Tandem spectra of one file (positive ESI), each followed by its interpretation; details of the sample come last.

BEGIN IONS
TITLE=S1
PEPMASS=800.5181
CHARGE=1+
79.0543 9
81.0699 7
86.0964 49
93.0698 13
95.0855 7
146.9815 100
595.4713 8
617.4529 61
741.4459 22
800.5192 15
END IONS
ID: Likely formula C44H76NO8P ([M+Na]+, ion C44H76NNaO8P+). Class: Glycerophospholipids. Confidence 0.95. Retention time: 5.3 min.
Peak assignments: 79.0543 C6H7+ | 81.0699 C6H9+ | 86.0964 C5H12N+ | 93.0698 C7H9+ | 95.0855 C7H11+ | 146.9815 C2H5NaO4P+ | 741.4459 C41H67NaO8P+ | 800.5192 precursor

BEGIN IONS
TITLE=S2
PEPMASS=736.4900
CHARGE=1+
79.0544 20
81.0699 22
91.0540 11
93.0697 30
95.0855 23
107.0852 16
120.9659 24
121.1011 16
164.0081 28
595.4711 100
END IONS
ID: Level 3: PE 36:6 | C41H70NO8P | [M+H]+. Only the total of carbons and double bonds is known. Retention time: 5.3 min.
Peak assignments: 79.0544 C6H7+ | 81.0699 C6H9+ | 91.0540 C7H7+ | 93.0697 C7H9+ | 95.0855 C7H11+ | 107.0852 C8H11+ | 121.1011 C9H13+ | 595.4711 C39H63O4+

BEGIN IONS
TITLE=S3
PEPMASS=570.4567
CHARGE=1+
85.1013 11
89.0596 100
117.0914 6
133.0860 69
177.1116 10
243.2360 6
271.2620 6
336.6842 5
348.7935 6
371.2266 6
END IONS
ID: Likely formula C29H60O9 ([M+NH4]+, ion C29H64NO9+). Class: Organooxygen compounds. Confidence 0.93. Retention time: 5.6 min.
Peak assignments: 85.1013 C6H13+ | 89.0596 C4H9O2+ | 117.0914 C6H13O2+ | 133.0860 C6H13O3+ | 177.1116 C8H17O4+ | 271.2620 C17H35O2+ | 371.2266 C16H35O9+
Possible structures for C29H60O9 [M+NH4]+ (probability): CCCCCCCCCCCC(C)OCCOCCOCCOCCOCCOCCOCCOCCO 26% | CCCCCCCCCCCCCOCCOCCOCCOCCOCCOCCOCCOCCO 14% | CCCCCCCCCCC(CC)OCCOCCOCCOCCOCCOCCOCCOCCO (in silico) 4% | CCCCCCC(CCCCCC)OCCOCCOCCOCCOCCOCCOCCOCCO (in silico) 3% | something else 53%

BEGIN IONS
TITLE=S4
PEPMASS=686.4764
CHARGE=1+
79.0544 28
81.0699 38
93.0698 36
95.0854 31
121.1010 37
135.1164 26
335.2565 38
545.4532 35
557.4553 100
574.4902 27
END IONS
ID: Formula only (level 4): ion C37H69NO8P+; adduct uncertain. Retention time: 5.6 min.
Peak assignments: 79.0544 C6H7+ | 81.0699 C6H9+ | 93.0698 C7H9+ | 95.0854 C7H11+ | 121.1010 C9H13+ | 135.1164 C10H15+ | 335.2565 C21H35O3+ | 545.4532 C35H61O4+ | 557.4553 C36H61O4+

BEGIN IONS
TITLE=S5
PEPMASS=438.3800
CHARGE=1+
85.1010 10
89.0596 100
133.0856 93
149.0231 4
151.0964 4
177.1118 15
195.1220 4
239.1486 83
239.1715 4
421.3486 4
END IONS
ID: Likely formula C23H48O6 ([M+NH4]+, ion C23H52NO6+). Class: Organooxygen compounds. Confidence 0.97. Retention time: 5.6 min.
Peak assignments: 85.1010 C6H13+ | 151.0964 C6H15O4+ | 239.1486 C10H23O6+
Possible structures for C23H48O6 [M+NH4]+ (probability): 2-[2-[2-[2-(2-tridecoxyethoxy)ethoxy]ethoxy]ethoxy]ethanol, CCCCCCCCCCCCCOCCOCCOCCOCCOCCO 30% | something else 70%

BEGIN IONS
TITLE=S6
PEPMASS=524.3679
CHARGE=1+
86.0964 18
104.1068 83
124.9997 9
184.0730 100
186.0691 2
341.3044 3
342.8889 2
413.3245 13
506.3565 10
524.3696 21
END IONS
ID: Fragments are those of a lysophosphatidylcholine. Mass fits LPC 18:0, C26H54NO7P, as [M+H]+. Retention time: 5.4 min.
Peak assignments: 86.0964 C5H12N+ | 104.1068 C5H14NO+ | 124.9997 C2H6O4P+ | 184.0730 C5H15NO4P+ | 524.3696 precursor

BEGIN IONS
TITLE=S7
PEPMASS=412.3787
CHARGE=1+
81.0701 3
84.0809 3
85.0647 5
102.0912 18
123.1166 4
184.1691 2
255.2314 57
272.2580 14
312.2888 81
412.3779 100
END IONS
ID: Likely formula C25H49NO3 ([M+H]+, ion C25H50NO3+). Class: Fatty Acyls. Confidence 0.90. Retention time: 5.3 min.
Peak assignments: 81.0701 C6H9+ | 85.0647 C5H9O+ | 102.0912 C5H12NO+ | 123.1166 C9H15+ | 255.2314 C16H31O2+ | 272.2580 C16H34NO2+ | 312.2888 C19H38NO2+ | 412.3779 precursor
Possible structures for C25H49NO3 [M+H]+ (probability): CCCCCCCCCCCCCC(=O)OCCN1C(C)(C)CC(O)CC1(C)C (in silico) 18% | something else 82%

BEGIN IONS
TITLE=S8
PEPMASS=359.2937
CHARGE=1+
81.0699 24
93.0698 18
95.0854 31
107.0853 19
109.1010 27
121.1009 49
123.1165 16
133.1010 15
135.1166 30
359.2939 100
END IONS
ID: The ion is C24H39O2+. Confidence 1.00. Retention time: 5.6 min.
Peak assignments: 81.0699 C6H9+ | 93.0698 C7H9+ | 95.0854 C7H11+ | 107.0853 C8H11+ | 109.1010 C8H13+ | 121.1009 C9H13+ | 123.1165 C9H15+ | 133.1010 C10H13+ | 135.1166 C10H15+ | 359.2939 precursor

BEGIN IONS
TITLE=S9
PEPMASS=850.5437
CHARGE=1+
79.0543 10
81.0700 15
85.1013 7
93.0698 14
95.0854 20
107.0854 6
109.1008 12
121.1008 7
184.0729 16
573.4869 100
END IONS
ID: PI 34:3, C43H77O13P, [M+NH4]+; phosphatidylinositol by its class-specific fragments. Retention time: 5.3 min.
Peak assignments: 79.0543 C6H7+ | 81.0700 C6H9+ | 85.1013 C6H13+ | 93.0698 C7H9+ | 95.0854 C7H11+ | 107.0854 C8H11+ | 109.1008 C8H13+ | 121.1008 C9H13+ | 573.4869 C37H65O4+

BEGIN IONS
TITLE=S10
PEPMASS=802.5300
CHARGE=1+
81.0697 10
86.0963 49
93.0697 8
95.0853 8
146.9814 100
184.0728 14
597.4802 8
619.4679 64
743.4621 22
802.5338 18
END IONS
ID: Lipid PC 36:5 (C44H78NO8P, [M+Na]+); chains and positions are not fixed. Confidence 0.94. Retention time: 5.5 min.
Peak assignments: 81.0697 C6H9+ | 86.0963 C5H12N+ | 93.0697 C7H9+ | 95.0853 C7H11+ | 146.9814 C2H5NaO4P+ | 743.4621 C41H69NaO8P+ | 802.5338 precursor

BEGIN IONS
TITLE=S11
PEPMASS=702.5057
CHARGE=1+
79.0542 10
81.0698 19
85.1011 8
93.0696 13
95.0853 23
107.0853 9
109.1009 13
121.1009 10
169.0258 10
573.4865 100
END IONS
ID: The ion is C38H73NO8P+. Class: Glycerophospholipids. Confidence 0.99. Retention time: 5.4 min.
Peak assignments: 79.0542 C6H7+ | 81.0698 C6H9+ | 85.1011 C6H13+ | 93.0696 C7H9+ | 95.0853 C7H11+ | 107.0853 C8H11+ | 109.1009 C8H13+ | 121.1009 C9H13+ | 169.0258 C4H10O5P+ | 573.4865 C37H65O4+

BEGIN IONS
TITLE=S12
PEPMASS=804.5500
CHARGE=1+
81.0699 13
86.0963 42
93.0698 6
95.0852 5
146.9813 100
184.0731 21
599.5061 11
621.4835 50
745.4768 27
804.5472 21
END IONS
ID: Likely formula C44H80NO8P ([M+Na]+, ion C44H80NNaO8P+). Class: Glycerophospholipids. Confidence 0.93. Retention time: 5.4 min.
Peak assignments: 81.0699 C6H9+ | 86.0963 C5H12N+ | 93.0698 C7H9+ | 95.0852 C7H11+ | 146.9813 C2H5NaO4P+ | 745.4768 C41H71NaO8P+ | 804.5472 precursor

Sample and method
Sample origin: Cucumis melo
Instrument: Q Exactive
Study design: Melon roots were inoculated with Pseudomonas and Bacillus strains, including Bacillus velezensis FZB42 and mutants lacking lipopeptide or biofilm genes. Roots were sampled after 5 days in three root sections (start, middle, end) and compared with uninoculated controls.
Treatment: Bacillus velezensis FZB42
Material: root, end section
Time: 5 days
Genotype: FZB42 bmyA mutant
Title: bacterized roots
Repository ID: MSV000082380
